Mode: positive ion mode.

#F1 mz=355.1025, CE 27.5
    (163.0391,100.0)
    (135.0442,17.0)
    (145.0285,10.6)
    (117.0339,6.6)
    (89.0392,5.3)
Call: Chlorogenic Acid, C16H18O9, [M+H]+, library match (level 2). SMILES O=C(C=Cc1ccc(O)c(O)c1)OC1CC(O)(C(=O)O)CC(O)C1O Alternative with the same formula: Cryptochlorogenic acid (O=C(C=Cc1ccc(O)c(O)c1)OC1C(O)CC(O)(C(=O)O)CC1O).
Annotated peaks: 89.0392 C7H5+ | 117.0339 C8H5O+ | 135.0442 C8H7O2+ | 145.0285 C9H5O2+ | 163.0391 C9H7O3+

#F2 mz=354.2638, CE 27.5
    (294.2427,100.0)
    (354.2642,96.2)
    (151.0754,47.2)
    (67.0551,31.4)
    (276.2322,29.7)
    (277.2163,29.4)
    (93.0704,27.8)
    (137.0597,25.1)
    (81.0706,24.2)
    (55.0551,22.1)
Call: Ion formula C20H36NO4+; adduct and structure open.
Annotated peaks: 55.0551 C4H7+ | 67.0551 C5H7+ | 81.0706 C6H9+ | 93.0704 C7H9+ | 137.0597 C8H9O2+ | 151.0754 C9H11O2+ | 276.2322 C18H30NO+ | 277.2163 C18H29O2+ | 294.2427 C18H32NO2+ | 354.2642 precursor

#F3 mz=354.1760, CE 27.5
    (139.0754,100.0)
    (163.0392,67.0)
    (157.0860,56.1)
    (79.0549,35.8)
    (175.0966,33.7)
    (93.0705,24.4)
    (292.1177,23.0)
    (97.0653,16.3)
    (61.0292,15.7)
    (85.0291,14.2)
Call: Ion C14H28NO9+, likely [M+NH4]+ of C14H24O9; structure open.
Annotated peaks: 61.0292 C2H5O2+ | 79.0549 C6H7+ | 85.0291 C4H5O2+ | 93.0705 C7H9+ | 97.0653 C6H9O+ | 139.0754 C8H11O2+ | 157.0860 C8H13O3+ | 163.0392 C9H7O3+ | 175.0966 C8H15O4+

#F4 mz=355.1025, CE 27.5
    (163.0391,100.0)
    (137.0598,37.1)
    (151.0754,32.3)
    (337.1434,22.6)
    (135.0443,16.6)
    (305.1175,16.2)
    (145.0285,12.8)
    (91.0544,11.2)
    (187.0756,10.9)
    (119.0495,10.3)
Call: Chlorogenic Acid, O=C(C=Cc1ccc(O)c(O)c1)OC1CC(O)(C(=O)O)CC(O)C1O or a close isomer (C16H18O9, [M+H]+).
Ranked candidates for C16H18O9 [M+H]+: Chlorogenic Acid, O=C(C=Cc1ccc(O)c(O)c1)OC1CC(O)(C(=O)O)CC(O)C1O, p=46% | Cryptochlorogenic acid, O=C(C=Cc1ccc(O)c(O)c1)OC1C(O)CC(O)(C(=O)O)CC1O, p=10% | 1-Caffeoylquinic acid, O=C(C=Cc1ccc(O)c(O)c1)OC1(C(=O)O)CC(O)C(O)C(O)C1, p=10% | O=C(O)C1(O)CC(O)C(O)C(O)(C(=O)C=Cc2ccc(O)c(O)c2)C1, p=8% | O=C(O)C1(O)CC(O)C(O)(C(=O)C=Cc2ccc(O)c(O)c2)C(O)C1, p=8% | none of these, p=18%
Annotated peaks: 91.0544 C7H7+ | 119.0495 C8H7O+ | 135.0443 C8H7O2+ | 137.0598 C8H9O2+ | 145.0285 C9H5O2+ | 151.0754 C9H11O2+ | 163.0391 C9H7O3+ | 187.0756 C12H11O2+

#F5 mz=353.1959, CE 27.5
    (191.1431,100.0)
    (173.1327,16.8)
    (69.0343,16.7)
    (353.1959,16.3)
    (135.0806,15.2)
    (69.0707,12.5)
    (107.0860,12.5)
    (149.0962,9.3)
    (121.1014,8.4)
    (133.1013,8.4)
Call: Ion formula C19H29O6+; adduct and structure open.
Annotated peaks: 69.0343 C4H5O+ | 69.0707 C5H9+ | 107.0860 C8H11+ | 121.1014 C9H13+ | 133.1013 C10H13+ | 135.0806 C9H11O+ | 149.0962 C10H13O+ | 173.1327 C13H17+ | 191.1431 C13H19O+ | 353.1959 precursor

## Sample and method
Species named by the depositors: Musa balbisiana
Instrument: Q Exactive
Data set: Reference metabolome of Musa balbisiana, several tissues, redundant spectra removed
